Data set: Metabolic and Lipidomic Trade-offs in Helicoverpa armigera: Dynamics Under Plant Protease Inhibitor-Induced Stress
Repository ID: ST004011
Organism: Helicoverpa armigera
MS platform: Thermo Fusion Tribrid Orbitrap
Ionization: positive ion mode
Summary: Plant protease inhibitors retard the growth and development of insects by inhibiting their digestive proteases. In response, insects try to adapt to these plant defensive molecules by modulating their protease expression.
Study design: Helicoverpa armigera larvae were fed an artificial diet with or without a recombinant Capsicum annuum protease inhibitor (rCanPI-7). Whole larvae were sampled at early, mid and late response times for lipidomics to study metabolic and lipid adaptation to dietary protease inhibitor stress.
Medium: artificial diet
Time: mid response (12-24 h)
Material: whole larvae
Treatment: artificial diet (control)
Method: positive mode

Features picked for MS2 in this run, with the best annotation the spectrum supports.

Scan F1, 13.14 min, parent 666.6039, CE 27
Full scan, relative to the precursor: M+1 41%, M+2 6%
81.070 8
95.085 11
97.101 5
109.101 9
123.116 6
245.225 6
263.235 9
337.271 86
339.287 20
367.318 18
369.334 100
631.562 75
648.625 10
Assigned ions: 631.562 C41H75O4+, 369.334 C23H45O3+, 339.287 C21H39O3+, 337.271 C21H37O3+. Head-group and chain ions give diacylglycerol: DG 18:2_20:0, C41H76O5, [M+NH4]+.

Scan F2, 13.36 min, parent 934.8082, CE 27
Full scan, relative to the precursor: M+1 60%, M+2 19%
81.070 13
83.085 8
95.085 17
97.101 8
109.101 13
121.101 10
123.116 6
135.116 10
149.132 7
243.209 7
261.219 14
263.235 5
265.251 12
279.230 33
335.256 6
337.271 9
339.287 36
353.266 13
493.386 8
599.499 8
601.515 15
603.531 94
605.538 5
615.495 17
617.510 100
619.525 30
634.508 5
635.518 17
Main product ions: 617.510 C39H69O5+, 603.531 C39H71O4+, 339.287 C21H39O3+, 279.230 C18H31O2+. Ion formula probably C57H108NO8+.

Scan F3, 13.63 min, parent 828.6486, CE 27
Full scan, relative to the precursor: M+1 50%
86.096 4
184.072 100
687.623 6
The ion is C47H91NO8P+. Likely class: Glycerophospholipids. Estimated probability 1.00.

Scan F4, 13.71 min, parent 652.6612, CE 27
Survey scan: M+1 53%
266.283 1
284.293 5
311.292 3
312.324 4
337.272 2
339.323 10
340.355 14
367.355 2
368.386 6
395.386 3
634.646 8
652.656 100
Fragments: 634.646 C42H84NO2+, 368.386 C24H50NO+, 340.355 C22H46NO+, 339.323 C22H43O2+, 312.324 C20H42NO+, 284.293 C18H38NO+. Ion C42H86NO3+, likely [M+H]+ of C42H85NO3; structure open. Likely class: Sphingolipids. Estimated probability 0.98.

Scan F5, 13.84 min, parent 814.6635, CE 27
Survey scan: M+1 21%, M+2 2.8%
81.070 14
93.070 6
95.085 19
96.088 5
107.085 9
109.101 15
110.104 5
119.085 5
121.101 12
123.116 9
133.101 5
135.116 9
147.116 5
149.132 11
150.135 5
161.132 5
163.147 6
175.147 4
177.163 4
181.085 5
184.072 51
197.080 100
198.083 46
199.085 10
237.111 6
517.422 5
Main product ions: 197.080 C10H13O4+, 184.072 C5H15NO4P+, 95.085 C7H11+. Level 4: C47H93NO7P+.

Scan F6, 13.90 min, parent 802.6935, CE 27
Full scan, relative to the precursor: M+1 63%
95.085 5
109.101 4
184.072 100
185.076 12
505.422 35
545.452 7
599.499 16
Fragment formulas: 599.499 C39H67O4+, 545.452 C35H61O4+, 505.422 C32H57O4+. Lipid: TG 47:4 (C50H88O6, [M+NH4]+).

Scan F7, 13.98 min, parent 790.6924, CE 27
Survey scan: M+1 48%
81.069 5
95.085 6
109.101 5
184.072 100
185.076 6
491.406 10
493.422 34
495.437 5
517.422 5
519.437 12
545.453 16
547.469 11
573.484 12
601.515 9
[M+NH4]+ of TG 46:3, C49H88O6 (rule-based lipid annotation).

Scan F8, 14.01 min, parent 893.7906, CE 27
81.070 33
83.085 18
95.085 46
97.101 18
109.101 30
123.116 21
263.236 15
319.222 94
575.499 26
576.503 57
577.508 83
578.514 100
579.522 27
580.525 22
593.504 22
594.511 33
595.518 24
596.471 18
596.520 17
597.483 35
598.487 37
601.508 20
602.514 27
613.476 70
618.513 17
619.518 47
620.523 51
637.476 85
The ion is C54H105N2O7+. Another ion of the same compound would help confirm this. Estimated probability 0.92.

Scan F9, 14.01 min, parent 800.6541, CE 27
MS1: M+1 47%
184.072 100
Level 3: PC O-38:2 | C46H90NO7P | [M+H]+. Only the total of carbons and double bonds is known.

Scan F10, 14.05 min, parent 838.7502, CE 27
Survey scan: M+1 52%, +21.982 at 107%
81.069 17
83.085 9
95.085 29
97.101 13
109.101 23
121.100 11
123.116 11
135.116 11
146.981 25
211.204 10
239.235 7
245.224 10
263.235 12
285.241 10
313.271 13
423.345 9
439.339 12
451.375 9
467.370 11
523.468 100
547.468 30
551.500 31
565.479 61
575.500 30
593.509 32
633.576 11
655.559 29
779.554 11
Peaks explained: 593.509 C37H69O5+, 565.479 C35H65O5+, 551.500 C35H67O4+, 523.468 C33H63O4+. The ion is C51H100NO7+. Likely class: Glycerolipids. Estimated probability 0.95.

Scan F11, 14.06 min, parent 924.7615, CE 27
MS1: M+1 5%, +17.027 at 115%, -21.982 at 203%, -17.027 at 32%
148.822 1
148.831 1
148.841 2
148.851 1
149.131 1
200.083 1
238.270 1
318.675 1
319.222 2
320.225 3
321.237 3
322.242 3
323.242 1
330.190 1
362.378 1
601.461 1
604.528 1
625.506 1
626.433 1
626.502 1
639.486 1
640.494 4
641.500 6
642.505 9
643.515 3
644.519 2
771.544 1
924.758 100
The ion is C56H103NNaO7+. Another ion of the same compound would help confirm this. Estimated probability 0.91.

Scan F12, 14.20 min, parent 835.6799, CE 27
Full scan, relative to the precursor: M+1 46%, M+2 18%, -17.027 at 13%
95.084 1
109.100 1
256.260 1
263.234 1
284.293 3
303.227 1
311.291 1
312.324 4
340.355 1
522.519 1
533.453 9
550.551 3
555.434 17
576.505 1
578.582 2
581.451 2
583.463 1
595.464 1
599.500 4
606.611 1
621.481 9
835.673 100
Ion formula probably C52H92NaO6+.
